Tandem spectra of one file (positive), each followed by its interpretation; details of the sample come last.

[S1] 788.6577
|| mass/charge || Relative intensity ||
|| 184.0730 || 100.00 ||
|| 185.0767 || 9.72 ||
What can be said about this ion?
Lipid: PC O-37:1 (C45H90NO7P, [M+H]+). Retention 7.0 min.
Peak formulas, by exact mass: 184.0730 = C5H15NO4P+

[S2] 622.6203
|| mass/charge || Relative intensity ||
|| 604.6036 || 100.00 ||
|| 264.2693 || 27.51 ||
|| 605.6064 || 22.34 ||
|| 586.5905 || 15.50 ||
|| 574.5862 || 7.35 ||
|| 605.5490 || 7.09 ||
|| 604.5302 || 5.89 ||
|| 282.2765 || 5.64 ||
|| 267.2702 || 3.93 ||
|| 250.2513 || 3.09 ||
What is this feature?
C40H80NO3+; most likely C40H79NO3 as [M+H]+. No structure assigned. Class: Sphingolipids. Retention 7.2 min.
Peak formulas, by exact mass: 264.2693 = C18H34N+; 586.5905 = C40H76NO+ (2 H2O lost); 604.6036 = C40H78NO2+ (H2O lost)

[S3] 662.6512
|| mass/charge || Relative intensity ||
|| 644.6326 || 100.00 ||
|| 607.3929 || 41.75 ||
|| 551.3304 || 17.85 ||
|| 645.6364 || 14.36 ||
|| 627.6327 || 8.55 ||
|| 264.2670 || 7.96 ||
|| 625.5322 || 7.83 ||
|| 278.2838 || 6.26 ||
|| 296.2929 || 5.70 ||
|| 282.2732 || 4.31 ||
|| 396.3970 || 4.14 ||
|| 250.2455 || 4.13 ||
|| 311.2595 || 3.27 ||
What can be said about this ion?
C43H84NO3+; most likely C43H83NO3 as [M+H]+. No structure assigned. Retention 7.3 min.
Peak formulas, by exact mass: 264.2670 = C18H34N+; 278.2838 = C19H36N+; 296.2929 = C19H38NO+; 644.6326 = C43H82NO2+ (H2O lost)

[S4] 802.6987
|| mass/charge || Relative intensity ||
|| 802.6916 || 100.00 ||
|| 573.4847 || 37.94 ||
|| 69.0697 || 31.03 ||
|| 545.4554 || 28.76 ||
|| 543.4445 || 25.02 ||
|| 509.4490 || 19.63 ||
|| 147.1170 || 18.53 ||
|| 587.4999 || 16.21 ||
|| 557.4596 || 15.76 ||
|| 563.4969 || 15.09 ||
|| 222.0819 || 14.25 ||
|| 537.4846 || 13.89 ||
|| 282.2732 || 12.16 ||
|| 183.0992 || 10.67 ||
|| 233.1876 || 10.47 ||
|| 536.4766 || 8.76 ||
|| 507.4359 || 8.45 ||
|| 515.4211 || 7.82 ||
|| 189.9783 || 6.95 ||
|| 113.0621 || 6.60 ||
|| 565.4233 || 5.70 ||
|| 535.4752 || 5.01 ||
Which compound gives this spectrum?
triacylglycerol; TG 47:4; C50H88O6; [M+NH4]+. Retention 7.5 min.
Peak formulas, by exact mass: 69.0697 = C5H9+; 147.1170 = C11H15+; 537.4846 = C34H65O4+; 545.4554 = C35H61O4+; 557.4596 = C36H61O4+; 573.4847 = C37H65O4+; 587.4999 = C38H67O4+; 802.6916 = C50H92NO6+ precursor

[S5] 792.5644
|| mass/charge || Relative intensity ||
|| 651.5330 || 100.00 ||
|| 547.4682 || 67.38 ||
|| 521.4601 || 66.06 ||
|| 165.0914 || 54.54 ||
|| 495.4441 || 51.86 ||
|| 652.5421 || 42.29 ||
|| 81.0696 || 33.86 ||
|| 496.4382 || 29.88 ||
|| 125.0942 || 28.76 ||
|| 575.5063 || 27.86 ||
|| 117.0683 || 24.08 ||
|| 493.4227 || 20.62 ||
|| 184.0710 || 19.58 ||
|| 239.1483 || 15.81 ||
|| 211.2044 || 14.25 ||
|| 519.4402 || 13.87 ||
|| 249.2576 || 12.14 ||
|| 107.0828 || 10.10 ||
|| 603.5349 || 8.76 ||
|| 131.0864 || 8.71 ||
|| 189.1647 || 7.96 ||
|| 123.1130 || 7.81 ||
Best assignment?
Fragments are those of a phosphatidylethanolamine. Mass fits PE 40:6, C45H78NO8P, as [M+H]+. Retention 7.6 min.
Peak formulas, by exact mass: 81.0696 = C6H9+; 131.0864 = C10H11+; 165.0914 = C10H13O2+; 189.1647 = C14H21+; 211.2044 = C14H27O+; 249.2576 = C18H33+; 493.4227 = C31H57O4+; 495.4441 = C34H57NO+•; 496.4382 = C30H58NO4+; 519.4402 = C33H59O4+; 521.4601 = C36H59NO+•; 547.4682 = C35H63O4+; 603.5349 = C39H71O4+; 651.5330 = C43H71O4+; 652.5421 = C39H75NO4P+

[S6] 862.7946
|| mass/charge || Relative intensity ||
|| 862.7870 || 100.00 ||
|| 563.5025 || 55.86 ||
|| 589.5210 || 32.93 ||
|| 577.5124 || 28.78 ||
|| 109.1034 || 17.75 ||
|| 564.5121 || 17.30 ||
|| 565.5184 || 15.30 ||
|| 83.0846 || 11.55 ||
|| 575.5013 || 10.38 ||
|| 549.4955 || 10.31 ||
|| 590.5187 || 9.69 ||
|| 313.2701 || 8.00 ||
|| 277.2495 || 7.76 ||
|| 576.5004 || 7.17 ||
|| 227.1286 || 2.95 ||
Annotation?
triacylglycerol; TG 51:2; C54H100O6; [M+NH4]+. Retention 8.0 min.
Peak formulas, by exact mass: 83.0846 = C6H11+; 227.1286 = C12H19O4+; 563.5025 = C36H67O4+; 565.5184 = C36H69O4+; 575.5013 = C37H67O4+; 576.5004 = C36H66NO4+; 589.5210 = C38H69O4+; 862.7870 = C54H104NO6+ precursor

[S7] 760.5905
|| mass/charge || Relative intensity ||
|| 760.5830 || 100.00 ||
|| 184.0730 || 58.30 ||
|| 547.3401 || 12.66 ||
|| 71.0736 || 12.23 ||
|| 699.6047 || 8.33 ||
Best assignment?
C42H83NO8P+; most likely C42H82NO8P as [M+H]+. No structure assigned. Class: Glycerophospholipids. Retention 9.0 min.
Peak formulas, by exact mass: 184.0730 = C5H15NO4P+; 547.3401 = C28H52O8P+; 760.5830 = C42H83NO8P+ precursor

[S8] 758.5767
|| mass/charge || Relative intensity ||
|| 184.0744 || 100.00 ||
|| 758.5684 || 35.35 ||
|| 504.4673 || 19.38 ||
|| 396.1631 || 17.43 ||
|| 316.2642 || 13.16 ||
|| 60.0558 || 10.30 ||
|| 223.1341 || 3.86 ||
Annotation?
PC 34:2, C42H80NO8P, [M+H]+; phosphatidylcholine by its class-specific fragments. Retention 9.7 min.
Peak formulas, by exact mass: 184.0744 = C12H10NO+; 316.2642 = C21H34NO+; 758.5684 = C42H81NO8P+ precursor

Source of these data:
Instrument: 6560 Q-TOF LC/MS
Preparation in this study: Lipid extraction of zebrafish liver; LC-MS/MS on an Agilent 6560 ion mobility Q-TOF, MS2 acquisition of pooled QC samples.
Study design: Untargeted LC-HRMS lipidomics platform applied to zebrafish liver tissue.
Run details: run type: pooled QC
Dataset: Lipidomics of zebrafish liver tissues
Repository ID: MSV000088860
